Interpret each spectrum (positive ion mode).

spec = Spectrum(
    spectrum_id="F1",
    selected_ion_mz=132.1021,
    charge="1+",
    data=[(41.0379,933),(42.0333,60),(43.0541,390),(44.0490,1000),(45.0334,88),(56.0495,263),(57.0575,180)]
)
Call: Likely formula C6H13NO2 ([M+H]+, ion C6H14NO2+). Class: Carboxylic acids and derivatives. Observed at 1.2 min.
Chance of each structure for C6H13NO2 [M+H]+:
Leucine, CC(C)CC(N)C(=O)O: 0.40
Isoleucine, CCC(C)C(N)C(=O)O: 0.20
none of these: 0.40
Peaks:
41.0379: C3H5+ loss of C3H9NO2
42.0333: C2H4N+ loss of C4H10O2
43.0541: C3H7+ loss of C3H7NO2
44.0490: C2H6N+ loss of C4H8O2
45.0334: C2H5O+ loss of C4H9NO
56.0495: C3H6N+ loss of C3H8O2

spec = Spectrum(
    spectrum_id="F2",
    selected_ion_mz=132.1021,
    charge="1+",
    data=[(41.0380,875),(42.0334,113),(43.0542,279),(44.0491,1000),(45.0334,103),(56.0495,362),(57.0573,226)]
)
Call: Likely formula C6H13NO2 ([M+H]+, ion C6H14NO2+). Class: Carboxylic acids and derivatives. Observed at 1.3 min.
Chance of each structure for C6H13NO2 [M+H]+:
Leucine, CC(C)CC(N)C(=O)O: 0.40
Isoleucine, CCC(C)C(N)C(=O)O: 0.20
none of these: 0.40
Peaks:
41.0380: C3H5+ loss of C3H9NO2
42.0334: C2H4N+ loss of C4H10O2
43.0542: C3H7+ loss of C3H7NO2
44.0491: C2H6N+ loss of C4H8O2
45.0334: C2H5O+ loss of C4H9NO
56.0495: C3H6N+ loss of C3H8O2

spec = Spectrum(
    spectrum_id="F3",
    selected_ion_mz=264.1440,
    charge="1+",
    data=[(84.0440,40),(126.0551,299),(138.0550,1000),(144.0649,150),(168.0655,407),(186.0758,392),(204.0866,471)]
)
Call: Likely formula C11H21NO6 ([M+H]+, ion C11H22NO6+). Class: Organooxygen compounds. Observed at 1.4 min.
Chance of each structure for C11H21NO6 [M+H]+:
CC(=O)NC1C(OC(C)C)OC(CO)C(O)C1O: 0.35
CCCOC1OC(CO)C(O)C(O)C1NC(C)=O: 0.15
CCCOC1C(O)C(CO)OC(O)C1NC(C)=O: 0.04
none of these: 0.46
Peaks:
84.0440: C4H6NO+
126.0551: C6H8NO2+
138.0550: C7H8NO2+
144.0649: C6H10NO3+
168.0655: C8H10NO3+ loss of C3H12O3
186.0758: C8H12NO4+ loss of C3H10O2
204.0866: C8H14NO5+ loss of C3H8O

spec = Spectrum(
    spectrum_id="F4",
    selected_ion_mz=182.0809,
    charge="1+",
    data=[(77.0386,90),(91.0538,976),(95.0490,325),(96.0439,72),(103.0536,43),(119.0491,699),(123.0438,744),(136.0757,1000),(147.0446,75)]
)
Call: Tyrosine, C9H11NO3, [M+H]+, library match (level 2). SMILES NC(Cc1ccc(O)cc1)C(=O)O. Class: Organic acids and derivatives / Carboxylic acids and derivatives. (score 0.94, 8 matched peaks). Observed at 1.3 min.
Peaks:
91.0538: C7H7+ benzyl/tropylium
95.0490: C6H7O+ loss of C3H5NO2
103.0536: C8H7+ loss of CH5NO3
119.0491: C8H7O+ loss of CH5NO2
123.0438: C7H7O2+ loss of C2H5NO
136.0757: C8H10NO+ tyrosine immonium
147.0446: C9H7O2+ loss of H2O + NH3

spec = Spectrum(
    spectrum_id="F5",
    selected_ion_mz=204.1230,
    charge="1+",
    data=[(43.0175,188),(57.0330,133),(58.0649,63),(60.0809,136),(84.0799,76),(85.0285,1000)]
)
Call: C9H17NO4, seen as [M+H]+. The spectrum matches Acetylcarnitine, CC(=O)OC(CC(=O)[O-])C[N+](C)(C)C (MSI level 2). In shorthand, CAR 2:0. (Lipids and lipid-like molecules / Fatty Acyls). Observed at 1.3 min.
Peaks:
43.0175: C2H3O+
57.0330: C3H5O+
58.0649: C3H8N+ dimethyliminium
60.0809: C3H10N+ protonated trimethylamine
84.0799: C5H10N+
85.0285: C4H5O2+ acylcarnitine marker

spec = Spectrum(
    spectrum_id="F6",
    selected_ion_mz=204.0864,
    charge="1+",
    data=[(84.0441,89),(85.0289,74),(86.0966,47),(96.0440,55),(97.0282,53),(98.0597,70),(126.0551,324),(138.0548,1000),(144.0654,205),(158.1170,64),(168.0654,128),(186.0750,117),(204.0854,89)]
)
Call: The ion is C8H14NO5+. Class: Organooxygen compounds. Observed at 1.4 min.
Peaks:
84.0441: C4H6NO+
85.0289: C4H5O2+
86.0966: C5H12N+
96.0440: C5H6NO+
97.0282: C5H5O2+
98.0597: C5H8NO+
126.0551: C6H8NO2+ loss of C2H6O3
138.0548: C7H8NO2+ loss of CH6O3
144.0654: C6H10NO3+ loss of C2H4O2
168.0654: C8H10NO3+ loss of 2 H2O
186.0750: C8H12NO4+ loss of H2O
204.0854: precursor

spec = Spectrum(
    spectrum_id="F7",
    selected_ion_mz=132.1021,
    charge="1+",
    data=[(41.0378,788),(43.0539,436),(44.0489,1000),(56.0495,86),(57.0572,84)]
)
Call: Likely formula C6H13NO2 ([M+H]+, ion C6H14NO2+). Class: Carboxylic acids and derivatives. Observed at 1.4 min.
Chance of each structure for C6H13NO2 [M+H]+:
Leucine, CC(C)CC(N)C(=O)O: 0.40
Isoleucine, CCC(C)C(N)C(=O)O: 0.20
none of these: 0.40
Peaks:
41.0378: C3H5+ loss of C3H9NO2
43.0539: C3H7+ loss of C3H7NO2
44.0489: C2H6N+ loss of C4H8O2
56.0495: C3H6N+ loss of C3H8O2

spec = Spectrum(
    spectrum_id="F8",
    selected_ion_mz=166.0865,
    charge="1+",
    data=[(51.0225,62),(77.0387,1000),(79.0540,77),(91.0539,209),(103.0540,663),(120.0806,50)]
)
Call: Neutral formula C9H11NO2 ([M+H]+); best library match Phenylalanine, SMILES NC(Cc1ccccc1)C(=O)O. No standard was run, so an isomer is possible. Belongs to Carboxylic acids and derivatives. Observed at 1.5 min.
Peaks:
51.0225: C4H3+
77.0387: C6H5+ phenyl
79.0540: C6H7+ loss of C3H5NO2
91.0539: C7H7+ benzyl/tropylium
103.0540: C8H7+ loss of CH5NO2
120.0806: C8H10N+ phenylalanine immonium

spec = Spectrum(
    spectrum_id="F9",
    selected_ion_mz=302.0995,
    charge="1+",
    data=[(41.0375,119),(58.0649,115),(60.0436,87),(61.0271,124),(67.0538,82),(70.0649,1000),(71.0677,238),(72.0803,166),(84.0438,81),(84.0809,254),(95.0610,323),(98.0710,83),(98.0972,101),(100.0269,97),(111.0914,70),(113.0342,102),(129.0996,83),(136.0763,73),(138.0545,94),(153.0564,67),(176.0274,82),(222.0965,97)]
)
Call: Likely formula C11H21NO6 ([M+K]+, ion C11H21KNO6+). Class: Organooxygen compounds. This ion alone may not settle the call. Observed at 1.5 min.
Peaks:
58.0649: C3H8N+
60.0436: C2H6NO+
67.0538: C5H7+
70.0649: C4H8N+
72.0803: C4H10N+
84.0438: C4H6NO+
84.0809: C5H10N+
98.0972: C6H12N+
136.0763: C8H10NO+
138.0545: C7H8NO2+
222.0965: C8H16NO6+ loss of C3H5K

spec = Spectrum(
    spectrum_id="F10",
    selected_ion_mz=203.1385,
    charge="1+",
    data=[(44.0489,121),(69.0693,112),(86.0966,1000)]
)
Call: The ion is C9H19N2O3+. Class: Carboxylic acids and derivatives. Observed at 1.3 min.
Peaks:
44.0489: C2H6N+
69.0693: C5H9+
86.0966: C5H12N+

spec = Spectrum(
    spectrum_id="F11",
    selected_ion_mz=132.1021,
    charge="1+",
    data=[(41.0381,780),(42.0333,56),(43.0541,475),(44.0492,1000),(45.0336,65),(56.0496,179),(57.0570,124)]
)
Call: Likely formula C6H13NO2 ([M+H]+, ion C6H14NO2+). Class: Carboxylic acids and derivatives. Observed at 1.3 min.
Chance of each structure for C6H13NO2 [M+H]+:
Leucine, CC(C)CC(N)C(=O)O: 0.40
Isoleucine, CCC(C)C(N)C(=O)O: 0.20
none of these: 0.40
Peaks:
41.0381: C3H5+ loss of C3H9NO2
42.0333: C2H4N+ loss of C4H10O2
43.0541: C3H7+ loss of C3H7NO2
44.0492: C2H6N+ loss of C4H8O2
45.0336: C2H5O+ loss of C4H9NO
56.0496: C3H6N+ loss of C3H8O2

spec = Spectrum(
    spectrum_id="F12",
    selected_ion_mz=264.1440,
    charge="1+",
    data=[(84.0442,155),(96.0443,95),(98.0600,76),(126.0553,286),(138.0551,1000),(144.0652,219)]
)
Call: The ion is C11H22NO6+. Class: Organooxygen compounds. Observed at 1.4 min.
Peaks:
84.0442: C4H6NO+
96.0443: C5H6NO+
98.0600: C5H8NO+
126.0553: C6H8NO2+
138.0551: C7H8NO2+
144.0652: C6H10NO3+

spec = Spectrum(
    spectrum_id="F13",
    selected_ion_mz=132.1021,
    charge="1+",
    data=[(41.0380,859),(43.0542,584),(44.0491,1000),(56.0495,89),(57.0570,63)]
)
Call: Formula C6H13NO2, ion [M+H]+. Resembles Leucine (CC(C)CC(N)C(=O)O) but not peak for peak; possibly an isomer. Could also be Norleucine (CCCCC(N)C(=O)O). Class: Organic acids and derivatives / Carboxylic acids and derivatives. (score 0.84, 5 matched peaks). Observed at 1.3 min.
Peaks:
41.0380: C3H5+ loss of C3H9NO2
43.0542: C3H7+ loss of C3H7NO2
44.0491: C2H6N+ loss of C4H8O2

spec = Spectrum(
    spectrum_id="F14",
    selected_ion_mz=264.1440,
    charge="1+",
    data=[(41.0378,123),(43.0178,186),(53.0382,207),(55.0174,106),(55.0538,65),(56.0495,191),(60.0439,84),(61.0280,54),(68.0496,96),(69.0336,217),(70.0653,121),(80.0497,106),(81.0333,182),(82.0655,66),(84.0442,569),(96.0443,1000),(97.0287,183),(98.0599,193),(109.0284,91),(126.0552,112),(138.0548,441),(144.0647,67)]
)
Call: Likely formula C11H21NO6 ([M+H]+, ion C11H22NO6+). Class: Organooxygen compounds. Observed at 1.5 min.
Chance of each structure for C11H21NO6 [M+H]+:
CC(=O)NC1C(OC(C)C)OC(CO)C(O)C1O: 0.11
CCCOC1OC(CO)C(O)C(O)C1NC(C)=O: 0.07
CC(=O)NC1C(O)OC(CO)C(O)C1OC(C)C: 0.04
none of these: 0.78
Peaks:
41.0378: C3H5+
43.0178: C2H3O+
53.0382: C4H5+
55.0174: C3H3O+
55.0538: C4H7+
56.0495: C3H6N+
60.0439: C2H6NO+
61.0280: C2H5O2+
68.0496: C4H6N+
69.0336: C4H5O+
70.0653: C4H8N+
80.0497: C5H6N+
81.0333: C5H5O+
82.0655: C5H8N+
84.0442: C4H6NO+
96.0443: C5H6NO+
97.0287: C5H5O2+
98.0599: C5H8NO+
109.0284: C6H5O2+
126.0552: C6H8NO2+
138.0548: C7H8NO2+
144.0647: C6H10NO3+

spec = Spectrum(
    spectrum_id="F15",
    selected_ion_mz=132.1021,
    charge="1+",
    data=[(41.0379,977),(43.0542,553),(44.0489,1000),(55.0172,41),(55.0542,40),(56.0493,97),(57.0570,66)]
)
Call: Level 3: C6H13NO2 | [M+H]+ | Leucine or isomer | CC(C)CC(N)C(=O)O Ambiguous: Norleucine (CCCCC(N)C(=O)O) fits too. Compound class: Carboxylic acids and derivatives. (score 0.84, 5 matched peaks). Observed at 1.4 min.
Peaks:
41.0379: C3H5+ loss of C3H9NO2
43.0542: C3H7+ loss of C3H7NO2
44.0489: C2H6N+ loss of C4H8O2
55.0172: C3H3O+ loss of C3H11NO
55.0542: C4H7+ loss of C2H7NO2

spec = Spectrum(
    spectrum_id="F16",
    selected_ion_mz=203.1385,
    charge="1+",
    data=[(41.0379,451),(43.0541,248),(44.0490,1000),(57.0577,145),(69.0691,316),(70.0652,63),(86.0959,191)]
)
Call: Likely formula C9H18N2O3 ([M+H]+, ion C9H19N2O3+). Class: Carboxylic acids and derivatives. Observed at 1.3 min.
Chance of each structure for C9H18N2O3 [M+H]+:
Leu-ala, CC(C)CC(N)C(=O)NC(C)C(=O)O: 0.12
H-ile-ala-oh, CCC(C)C(N)C(=O)NC(C)C(=O)O: 0.05
none of these: 0.83
Peaks:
41.0379: C3H5+
43.0541: C3H7+
44.0490: C2H6N+
69.0691: C5H9+
70.0652: C4H8N+
86.0959: C5H12N+

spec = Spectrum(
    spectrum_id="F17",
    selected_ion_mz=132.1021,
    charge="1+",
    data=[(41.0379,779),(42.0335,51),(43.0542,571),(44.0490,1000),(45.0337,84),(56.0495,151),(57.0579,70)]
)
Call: Likely formula C6H13NO2 ([M+H]+, ion C6H14NO2+). Class: Carboxylic acids and derivatives. Observed at 1.4 min.
Chance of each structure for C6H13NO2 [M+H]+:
Leucine, CC(C)CC(N)C(=O)O: 0.40
Isoleucine, CCC(C)C(N)C(=O)O: 0.20
none of these: 0.40
Peaks:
41.0379: C3H5+ loss of C3H9NO2
42.0335: C2H4N+ loss of C4H10O2
43.0542: C3H7+ loss of C3H7NO2
44.0490: C2H6N+ loss of C4H8O2
45.0337: C2H5O+ loss of C4H9NO
56.0495: C3H6N+ loss of C3H8O2

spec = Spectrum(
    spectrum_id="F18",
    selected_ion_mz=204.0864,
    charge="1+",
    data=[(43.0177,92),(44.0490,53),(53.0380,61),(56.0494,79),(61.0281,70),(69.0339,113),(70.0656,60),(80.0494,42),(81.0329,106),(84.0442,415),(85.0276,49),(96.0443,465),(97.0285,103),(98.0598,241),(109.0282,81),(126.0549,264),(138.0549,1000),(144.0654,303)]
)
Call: The ion is C8H14NO5+. Class: Organooxygen compounds. Observed at 1.5 min.
Peaks:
43.0177: C2H3O+
44.0490: C2H6N+
53.0380: C4H5+
56.0494: C3H6N+
61.0281: C2H5O2+
69.0339: C4H5O+
70.0656: C4H8N+
80.0494: C5H6N+
81.0329: C5H5O+
84.0442: C4H6NO+
85.0276: C4H5O2+
96.0443: C5H6NO+
97.0285: C5H5O2+
98.0598: C5H8NO+
109.0282: C6H5O2+ loss of C2H9NO3
126.0549: C6H8NO2+ loss of C2H6O3
138.0549: C7H8NO2+ loss of CH6O3
144.0654: C6H10NO3+ loss of C2H4O2

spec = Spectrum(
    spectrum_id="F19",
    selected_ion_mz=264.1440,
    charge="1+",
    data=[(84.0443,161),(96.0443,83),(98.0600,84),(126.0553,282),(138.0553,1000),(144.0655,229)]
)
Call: The ion is C11H22NO6+. Class: Organooxygen compounds. Observed at 1.5 min.
Peaks:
84.0443: C4H6NO+
96.0443: C5H6NO+
98.0600: C5H8NO+
126.0553: C6H8NO2+
138.0553: C7H8NO2+
144.0655: C6H10NO3+

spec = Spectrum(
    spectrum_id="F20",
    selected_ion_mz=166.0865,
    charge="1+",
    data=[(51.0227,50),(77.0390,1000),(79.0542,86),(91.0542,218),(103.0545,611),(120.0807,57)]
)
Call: [M+H]+, C9H11NO2, NC(Cc1ccccc1)C(=O)O, Phenylalanine [level 2] Stereochemistry is not determined. (Organic acids and derivatives > Carboxylic acids and derivatives). Observed at 1.5 min.
Peaks:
51.0227: C4H3+
77.0390: C6H5+ phenyl
79.0542: C6H7+ loss of C3H5NO2
91.0542: C7H7+ benzyl/tropylium
103.0545: C8H7+ loss of CH5NO2
120.0807: C8H10N+ phenylalanine immonium

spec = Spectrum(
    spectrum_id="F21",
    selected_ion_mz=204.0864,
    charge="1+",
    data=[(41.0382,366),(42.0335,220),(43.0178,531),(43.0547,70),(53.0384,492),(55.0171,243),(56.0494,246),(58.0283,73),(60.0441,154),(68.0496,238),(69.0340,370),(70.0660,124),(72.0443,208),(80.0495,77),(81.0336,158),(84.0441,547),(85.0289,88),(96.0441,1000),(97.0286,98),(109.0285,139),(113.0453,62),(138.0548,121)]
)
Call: The ion is C8H14NO5+. Observed at 1.4 min.
Peaks:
41.0382: C3H5+
42.0335: C2H4N+
43.0178: C2H3O+
43.0547: C3H7+
53.0384: C4H5+
55.0171: C3H3O+
56.0494: C3H6N+
58.0283: C2H4NO+
60.0441: C2H6NO+
68.0496: C4H6N+
69.0340: C4H5O+
70.0660: C4H8N+
72.0443: C3H6NO+
80.0495: C5H6N+
81.0336: C5H5O+
84.0441: C4H6NO+
85.0289: C4H5O2+
96.0441: C5H6NO+
97.0286: C5H5O2+
109.0285: C6H5O2+ loss of C2H9NO3
138.0548: C7H8NO2+ loss of CH6O3

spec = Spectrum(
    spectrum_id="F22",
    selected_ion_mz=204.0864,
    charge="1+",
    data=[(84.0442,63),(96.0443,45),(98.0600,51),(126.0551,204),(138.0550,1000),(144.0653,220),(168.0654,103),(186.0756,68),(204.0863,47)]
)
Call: The ion is C8H14NO5+. Class: Organooxygen compounds. Observed at 1.5 min.
Peaks:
84.0442: C4H6NO+
96.0443: C5H6NO+
98.0600: C5H8NO+
126.0551: C6H8NO2+ loss of C2H6O3
138.0550: C7H8NO2+ loss of CH6O3
144.0653: C6H10NO3+ loss of C2H4O2
168.0654: C8H10NO3+ loss of 2 H2O
186.0756: C8H12NO4+ loss of H2O
204.0863: precursor

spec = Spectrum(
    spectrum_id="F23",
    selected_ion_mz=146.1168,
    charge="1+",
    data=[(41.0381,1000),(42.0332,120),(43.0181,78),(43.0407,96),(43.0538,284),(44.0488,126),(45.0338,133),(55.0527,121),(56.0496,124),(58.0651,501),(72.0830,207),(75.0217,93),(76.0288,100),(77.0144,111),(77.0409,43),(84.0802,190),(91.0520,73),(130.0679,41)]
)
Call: The ion is C7H16NO2+. Observed at 1.4 min.
Peaks:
41.0381: C3H5+
42.0332: C2H4N+
43.0181: C2H3O+
43.0538: C3H7+
44.0488: C2H6N+
45.0338: C2H5O+
56.0496: C3H6N+ loss of C4H10O2
58.0651: C3H8N+ loss of C4H8O2
84.0802: C5H10N+ loss of C2H6O2

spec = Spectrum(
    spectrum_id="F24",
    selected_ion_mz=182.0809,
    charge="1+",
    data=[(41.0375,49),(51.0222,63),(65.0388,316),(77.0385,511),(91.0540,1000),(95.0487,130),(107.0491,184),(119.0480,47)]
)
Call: The ion is C9H12NO3+. Observed at 1.3 min.
Peaks:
51.0222: C4H3+
65.0388: C5H5+
77.0385: C6H5+
91.0540: C7H7+ loss of C2H5NO3
95.0487: C6H7O+ loss of C3H5NO2
107.0491: C7H7O+ loss of C2H5NO2
119.0480: C8H7O+ loss of CH5NO2

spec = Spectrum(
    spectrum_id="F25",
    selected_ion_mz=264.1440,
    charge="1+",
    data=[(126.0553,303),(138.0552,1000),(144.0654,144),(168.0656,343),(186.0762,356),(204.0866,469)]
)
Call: Likely formula C11H21NO6 ([M+H]+, ion C11H22NO6+). Class: Organooxygen compounds. Observed at 1.5 min.
Chance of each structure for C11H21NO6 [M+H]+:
CC(=O)NC1C(OC(C)C)OC(CO)C(O)C1O: 0.35
CCCOC1OC(CO)C(O)C(O)C1NC(C)=O: 0.15
CCCOC1C(O)C(CO)OC(O)C1NC(C)=O: 0.04
none of these: 0.46
Peaks:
126.0553: C6H8NO2+
138.0552: C7H8NO2+
144.0654: C6H10NO3+
168.0656: C8H10NO3+ loss of C3H12O3
186.0762: C8H12NO4+ loss of C3H10O2
204.0866: C8H14NO5+ loss of C3H8O

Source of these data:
Organism or sample type: Penicillium atrosanguineum
MS platform: 6545 Q-TOF LC/MS
Preparation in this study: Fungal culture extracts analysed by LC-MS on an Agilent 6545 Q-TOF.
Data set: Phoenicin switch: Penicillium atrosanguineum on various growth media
